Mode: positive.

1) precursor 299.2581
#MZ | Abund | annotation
165.1273 | 220 | 
167.1428 | 242 | 
179.1427 | 313 | 
183.1378 | 267 | 
185.1534 | 421 | C11H21O2+
193.1586 | 284 | 
197.1533 | 413 | C12H21O2+
207.1742 | 282 | 
211.1689 | 529 | C13H23O2+ loss of C5H12O
225.1844 | 439 | C14H25O2+ loss of C4H10O
245.2259 | 2247 | C18H29+ loss of 3 H2O
263.2363 | 9999 | C18H31O+ loss of 2 H2O
280.2346 | 1401 | 
281.2468 | 4736 | C18H33O2+ loss of H2O
Best ion formula, uncertain: C18H35O3+. RT = 1509 s

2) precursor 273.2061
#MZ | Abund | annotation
71.0491 | 3195 | C4H7O+
121.1016 | 317 | 
139.1116 | 2983 | C9H15O+
157.1221 | 9999 | C9H17O2+
171.1380 | 548 | C10H19O2+
185.1533 | 4304 | C11H21O2+ loss of C4H8O2
203.1638 | 353 | 
227.1637 | 1367 | C13H23O3+ loss of C2H6O
245.1743 | 9506 | C13H25O4+ loss of C2H4
254.2472 | 298 | 
255.1740 | 1715 | 
255.2310 | 258 | 
256.1775 | 295 | 
259.1897 | 744 | C14H27O4+ loss of CH2
Ion C15H29O4+, likely [M+H]+ of C15H28O4; structure open. RT = 1532 s

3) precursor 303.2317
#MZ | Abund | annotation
159.1167 | 903 | C12H15+
161.1323 | 404 | C12H17+
171.1167 | 492 | C13H15+
173.1323 | 2214 | C13H17+
183.1166 | 726 | 
197.1323 | 587 | 
211.1479 | 377 | 
215.1791 | 897 | C16H23+ loss of C4H8O2
229.1584 | 496 | C16H21O+ loss of C4H10O
229.1949 | 629 | C17H25+ loss of C3H6O2
239.1789 | 7153 | C18H23+ loss of C2H8O2
257.1895 | 9999 | C18H25O+ loss of C2H6O
267.2102 | 525 | C20H27+ loss of 2 H2O
285.2208 | 806 | C20H29O+ loss of H2O
The ion is C20H31O2+. RT = 1545 s

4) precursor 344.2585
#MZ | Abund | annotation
183.1166 | 651 | C14H15+
264.1953 | 4675 | C16H26NO2+ loss of C6H8
265.1989 | 651 | 
267.2102 | 1110 | C20H27+ loss of C2H7NO2
283.2628 | 1576 | 
285.2203 | 1279 | C20H29O+ loss of C2H5NO
290.2104 | 1049 | 
303.2314 | 9999 | C20H31O2+ loss of C2H3N
304.2354 | 660 | 
321.1056 | 749 | 
325.2131 | 7568 | 
325.2730 | 1243 | 
326.2169 | 1468 | 
326.2480 | 1527 | C22H32NO+ loss of H2O
The ion is C22H34NO2+. RT = 1476 s

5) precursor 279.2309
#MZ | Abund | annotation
121.1011 | 724 | C9H13+
133.1012 | 700 | C10H13+
135.1170 | 605 | C10H15+
147.1168 | 536 | C11H15+
149.1325 | 577 | C11H17+
173.1321 | 542 | 
183.1377 | 1889 | C11H19O2+ loss of C7H12
195.1376 | 531 | C12H19O2+ loss of C6H12
209.1533 | 557 | C13H21O2+ loss of C5H10
219.2105 | 1038 | C16H27+ loss of C2H4O2
223.1689 | 581 | C14H23O2+ loss of C4H8
233.2261 | 1721 | C17H29+ loss of CH2O2
243.2103 | 4990 | C18H27+ loss of 2 H2O
261.2208 | 9999 | C18H29O+ loss of H2O
Best ion formula, uncertain: C18H31O2+. RT = 1559 s

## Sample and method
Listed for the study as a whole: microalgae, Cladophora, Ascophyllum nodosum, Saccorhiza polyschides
Instrument: LTQ Orbitrap
Preparation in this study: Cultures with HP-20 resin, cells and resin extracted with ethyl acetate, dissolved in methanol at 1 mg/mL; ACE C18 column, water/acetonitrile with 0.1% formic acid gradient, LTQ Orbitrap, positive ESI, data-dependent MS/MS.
This injection: extract: ethyl acetate
Project: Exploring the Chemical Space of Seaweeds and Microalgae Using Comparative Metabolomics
